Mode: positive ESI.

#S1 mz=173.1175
peak_list = [(57.0341, 44, "C3H5O+"), (71.0859, 100, "C5H11+"), (89.0599, 10, "C4H9O2+"), (99.0806, 76, "C6H11O+"), (117.0701, 9), (117.0910, 40, "C6H13O2+"), (122.0193, 8), (131.0855, 5), (131.9300, 10), (148.9775, 17), (149.9407, 15), (149.9798, 9), (150.0145, 19), (173.1175, 49, "C9H17O3+ precursor")]
-> The ion is C9H17O3+. Retention time: 3.4 min.
Candidates, with the chance of each: [(2R)-2,3-dihydroxypropyl] hexanoate, CCCCCC(=O)OCC(O)CO as [M+H-H2O]+: 0.28 | oxiran-2-ylmethyl hexanoate, CCCCCC(=O)OCC1CO1 as [M+H]+: 0.07 | not listed: 0.65

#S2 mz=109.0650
peak_list = [(53.0391, 8, "C4H5+"), (67.0547, 49, "C5H7+"), (72.9375, 7), (77.9990, 15), (79.0545, 48, "C6H7+"), (81.0338, 6, "C5H5O+"), (81.0701, 100, "C6H9+"), (82.0735, 5), (86.0067, 7), (87.0042, 83), (96.0093, 5), (109.0650, 69, "C7H9O+ precursor")]
-> The ion is C7H9O+. Retention time: 3.4 min.

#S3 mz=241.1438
peak_list = [(57.0341, 86, "C3H5O+"), (67.0546, 17, "C5H7+"), (79.0545, 53, "C6H7+"), (81.0702, 13, "C6H9+"), (83.0495, 13, "C5H7O+"), (83.0858, 31, "C6H11+"), (93.0700, 83, "C7H9+"), (95.0856, 15, "C7H11+"), (121.1013, 100, "C9H13+"), (131.0858, 11, "C10H11+"), (139.1117, 28, "C9H15O+"), (149.0964, 12, "C10H13O+"), (167.1071, 21, "C10H15O2+"), (241.1438, 32, "C13H21O4+ precursor")]
-> The ion is C13H21O4+. Retention time: 3.4 min.

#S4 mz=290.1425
peak_list = [(67.0547, 9, "C5H7+"), (93.0701, 23, "C7H9+"), (109.1015, 10, "C8H13+"), (132.0119, 9, "C4H6NO2S+"), (135.0804, 23, "C9H11O+"), (151.0574, 10, "C9H11S+"), (154.1231, 12, "C9H16NO+"), (169.0688, 10, "C9H13OS+"), (186.1491, 8, "C10H20NO2+"), (212.1112, 26, "C11H18NOS+"), (244.1370, 8, "C12H22NO2S+"), (258.1163, 8, "C12H20NO3S+"), (273.1150, 50, "C13H21O4S+"), (290.1425, 100, "C13H24NO4S+ precursor")]
-> Ion C13H24NO4S+, likely [M+H]+ of C13H23NO4S; structure open. Likely class: Carboxylic acids and derivatives. Retention time: 3.4 min.
Candidates for C13H23NO4S [M+H]+, with the chance of each: COC(=O)CCCCCCCC1NC(C(=O)O)CS1 (in silico): 0.21 | not listed: 0.79

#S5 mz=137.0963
peak_list = [(67.0546, 33, "C5H7+"), (79.0548, 15, "C6H7+"), (81.0338, 17, "C5H5O+"), (81.0700, 27, "C6H9+"), (91.0543, 25, "C7H7+"), (93.0703, 8, "C7H9+"), (95.0495, 15, "C6H7O+"), (95.0859, 22, "C7H11+"), (96.0444, 7), (109.0648, 28, "C7H9O+"), (109.1018, 18, "C8H13+"), (114.9713, 6), (119.0859, 8, "C9H11+"), (137.0962, 100, "C9H13O+ precursor")]
-> The ion is C9H13O+. Retention time: 3.5 min.

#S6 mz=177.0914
peak_list = [(91.0544, 26, "C7H7+"), (93.0699, 36, "C7H9+"), (105.0697, 10, "C8H9+"), (117.0700, 42, "C9H9+"), (119.0497, 47, "C8H7O+"), (121.0650, 14, "C8H9O+"), (131.0859, 56, "C10H11+"), (133.0649, 38, "C9H9O+"), (135.0804, 12, "C9H11O+"), (149.0601, 9, "C9H9O2+"), (149.0960, 49, "C10H13O+"), (159.0806, 37, "C11H11O+"), (172.9531, 15), (177.0911, 100, "C11H13O2+ precursor")]
-> The ion is C11H13O2+. Retention time: 3.5 min.

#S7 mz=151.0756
peak_list = [(67.0546, 21, "C5H7+"), (79.0544, 17, "C6H7+"), (81.0338, 27, "C5H5O+"), (81.0701, 22, "C6H9+"), (91.0544, 16, "C7H7+"), (95.0492, 69, "C6H7O+"), (95.0856, 20, "C7H11+"), (105.0699, 56, "C8H9+"), (109.0650, 44, "C7H9O+"), (110.9754, 8), (123.0805, 43, "C8H11O+"), (133.0649, 28, "C9H9O+"), (133.1016, 17), (151.0758, 100, "C9H11O2+ precursor")]
-> The ion is C9H11O2+. Retention time: 3.7 min.

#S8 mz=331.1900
peak_list = [(60.0814, 6), (69.0705, 4, "C5H9+"), (85.0286, 100, "C4H5O2+"), (107.0490, 6, "C7H7O+"), (145.0498, 18, "C6H9O4+"), (153.1275, 5, "C10H17O+"), (187.1136, 6), (308.8691, 7), (313.1794, 10, "C20H25O3+"), (324.7008, 4), (329.0974, 5), (331.1894, 23, "C20H27O4+ precursor")]
-> Best ion formula, uncertain: C20H27O4+. Retention time: 3.9 min.
Candidates for C20H26O4 [M+H]+, with the chance of each: CC(=O)C1C(=O)CC(C)(O)C(C(C)=O)C1c1ccc(C(C)C)cc1: 0.06 | Penicillipyrone B, Cc1cc(=O)c2c(o1)OC1C(CCC3C(C)(C)C(=O)CCC13C)C2: 0.04 | not listed: 0.90

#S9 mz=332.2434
peak_list = [(60.0814, 6, "C3H10N+"), (85.0286, 100, "C4H5O2+"), (145.0500, 10, "C6H9O4+"), (153.1276, 5, "C10H17O+"), (332.2441, 60, "C17H34NO5+ precursor")]
-> Lipid: CAR 10:0;O (C17H33NO5, [M+H]+). Only the carbons, unsaturation and extra oxygens of the chain are known. Retention time: 4.0 min.

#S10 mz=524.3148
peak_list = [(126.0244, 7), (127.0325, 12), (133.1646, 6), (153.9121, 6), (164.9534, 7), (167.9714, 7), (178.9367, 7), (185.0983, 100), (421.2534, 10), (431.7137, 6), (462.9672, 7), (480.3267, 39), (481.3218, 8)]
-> Unknown. Retention time: 4.2 min.

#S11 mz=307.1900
peak_list = [(79.0548, 6, "C6H7+"), (81.0704, 8, "C6H9+"), (93.0704, 6, "C7H9+"), (95.0858, 6, "C7H11+"), (105.0700, 6, "C8H9+"), (119.0857, 5), (133.1014, 6, "C10H13+"), (137.0966, 6, "C9H13O+"), (151.1120, 7, "C10H15O+"), (163.1124, 6), (275.2021, 14), (289.1800, 100, "C18H25O3+"), (290.1835, 5), (307.1915, 88, "C18H27O4+ precursor")]
-> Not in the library, but it fragments like FA 18:3;O2 offset by -4.0313 = -H4. So [M+H]+ of C18H26O4. The link is tentative. Retention time: 4.3 min.

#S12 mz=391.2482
peak_list = [(57.0341, 26, "C3H5O+"), (81.0700, 70, "C6H9+"), (93.0701, 41, "C7H9+"), (105.0701, 74, "C8H9+"), (107.0493, 30, "C7H7O+"), (129.0547, 100, "C6H9O3+"), (131.0857, 36, "C10H11+"), (145.1008, 26, "C11H13+"), (153.0558, 27, "C8H9O3+"), (157.1008, 27, "C12H13+"), (169.1017, 33, "C13H13+"), (299.2003, 36, "C20H27O2+"), (317.2099, 26), (391.2504, 91, "C23H35O5+ precursor")]
-> The ion is C23H35O5+. Retention time: 4.5 min.
Candidates, with the chance of each: CCCCCC(O)C=CC1=C(CC=CCCCC(=O)OC(CO)CO)C(=O)CC1 as [M+H-H2O]+: 0.06 | CCCCCC(O)C=CC1C2CC(OO2)C1CC=CCCCC(=O)OCC(O)CO as [M+H-2H2O]+: 0.04 | not listed: 0.90

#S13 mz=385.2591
peak_list = [(55.0548, 39, "C4H7+"), (67.0546, 69, "C5H7+"), (79.0545, 41, "C6H7+"), (81.0700, 63, "C6H9+"), (83.0857, 36, "C6H11+"), (93.0701, 42, "C7H9+"), (95.0856, 76, "C7H11+"), (97.1013, 35, "C7H13+"), (107.0853, 50, "C8H11+"), (109.1014, 63, "C8H13+"), (121.1012, 61, "C9H13+"), (125.0962, 38, "C8H13O+"), (173.1172, 36, "C9H17O3+"), (385.2587, 100, "C21H37O6+ precursor")]
-> The ion is C21H37O6+. Retention time: 4.8 min.

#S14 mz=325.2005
peak_list = [(57.0341, 54, "C3H5O+"), (67.0546, 32, "C5H7+"), (79.0546, 28, "C6H7+"), (81.0701, 33, "C6H9+"), (97.0650, 37, "C6H9O+"), (97.1013, 31, "C7H13+"), (107.0491, 29, "C7H7O+"), (107.0856, 31, "C8H11+"), (159.0807, 66, "C11H11O+"), (233.1537, 67, "C15H21O2+"), (271.1692, 62, "C18H23O2+"), (289.1791, 100, "C18H25O3+"), (307.1880, 46), (325.2033, 30, "C18H29O5+ precursor")]
-> The ion is C18H29O5+. This ion alone may not settle the call. Retention time: 4.8 min.

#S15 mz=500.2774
peak_list = [(67.0547, 44, "C5H7+"), (79.0547, 32, "C6H7+"), (81.0703, 28, "C6H9+"), (91.0547, 29, "C7H7+"), (93.0701, 44, "C7H9+"), (105.0704, 21, "C8H9+"), (117.0700, 35, "C9H9+"), (119.0855, 33, "C9H11+"), (129.0551, 22, "C6H9O3+"), (131.0855, 36, "C10H11+"), (145.1017, 21, "C11H13+"), (201.1635, 41, "C15H21+"), (267.2121, 21, "C20H27+"), (359.2587, 100, "C23H35O3+")]
-> LPE 20:5, C25H42NO7P, [M+H]+; lysophosphatidylethanolamine by its class-specific fragments. Double-bond position and branching are not determined. Retention time: 4.8 min.

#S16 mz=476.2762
peak_list = [(55.0185, 7, "C3H3O+"), (57.0338, 5, "C3H5O+"), (67.0545, 7, "C5H7+"), (67.9541, 5), (79.0544, 6, "C6H7+"), (81.0700, 18, "C6H9+"), (93.0699, 9, "C7H9+"), (113.0597, 23, "C6H9O2+"), (129.0548, 100, "C6H9O3+"), (243.1743, 6, "C17H23O+"), (261.1840, 6), (335.2216, 50, "C20H31O4+"), (335.2586, 33, "C21H35O3+"), (415.1549, 5)]
-> Fragments are those of a lysophosphatidylethanolamine. Mass fits LPE 18:3, C23H42NO7P, as [M+H]+. Retention time: 4.9 min.

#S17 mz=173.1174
peak_list = [(57.0340, 47, "C3H5O+"), (67.0546, 21, "C5H7+"), (71.0859, 100, "C5H11+"), (89.0598, 13, "C4H9O2+"), (99.0806, 74, "C6H11O+"), (109.1012, 19, "C8H13+"), (117.0910, 32, "C6H13O2+"), (118.9676, 15), (130.9668, 12), (131.0856, 21), (148.9772, 28), (149.9787, 17), (150.0140, 13), (173.1176, 56, "C9H17O3+ precursor")]
-> The ion is C9H17O3+. Retention time: 5.0 min.
Candidates, with the chance of each: [(2R)-2,3-dihydroxypropyl] hexanoate, CCCCCC(=O)OCC(O)CO as [M+H-H2O]+: 0.28 | oxiran-2-ylmethyl hexanoate, CCCCCC(=O)OCC1CO1 as [M+H]+: 0.07 | not listed: 0.65

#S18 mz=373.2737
peak_list = [(81.0700, 15, "C6H9+"), (95.0856, 18, "C7H11+"), (105.0697, 13, "C8H9+"), (107.0856, 11, "C8H11+"), (129.0700, 12, "C10H9+"), (131.0849, 10, "C10H11+"), (133.1015, 14, "C10H13+"), (157.1017, 10, "C12H13+"), (159.1175, 14, "C12H15+"), (227.1803, 10, "C17H23+"), (325.9637, 9), (355.2640, 100, "C24H35O2+"), (356.2683, 15), (373.2741, 16, "C24H37O3+ precursor")]
-> The ion is C24H37O3+. Likely class: Steroids and steroid derivatives. Retention time: 5.0 min.

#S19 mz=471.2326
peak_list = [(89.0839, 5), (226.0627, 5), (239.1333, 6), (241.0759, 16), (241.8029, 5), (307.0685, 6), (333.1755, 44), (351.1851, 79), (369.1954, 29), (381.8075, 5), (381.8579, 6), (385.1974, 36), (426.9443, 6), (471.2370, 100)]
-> Unknown. Retention time: 5.0 min.

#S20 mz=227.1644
peak_list = [(55.0548, 33, "C4H7+"), (67.0546, 82, "C5H7+"), (79.0546, 32, "C6H7+"), (81.0701, 90, "C6H9+"), (83.0856, 37, "C6H11+"), (93.0699, 48, "C7H9+"), (95.0853, 30, "C7H11+"), (97.1013, 77, "C7H13+"), (107.0855, 51, "C8H11+"), (125.0962, 100, "C8H13O+"), (135.1168, 22, "C10H15+"), (149.1326, 57, "C11H17+"), (159.1171, 40, "C12H15+"), (189.1122, 65)]
-> Ion C13H23O3+, likely [M+H]+ of C13H22O3; structure open. Retention time: 5.1 min.

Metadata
Organism: Mus musculus
MS platform: Q Exactive
Material: kidney
Method: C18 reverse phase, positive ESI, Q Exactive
Extract: methanol-water (1:1)
Sex: female
Title: ABX 3D Mouse Plates 17-21
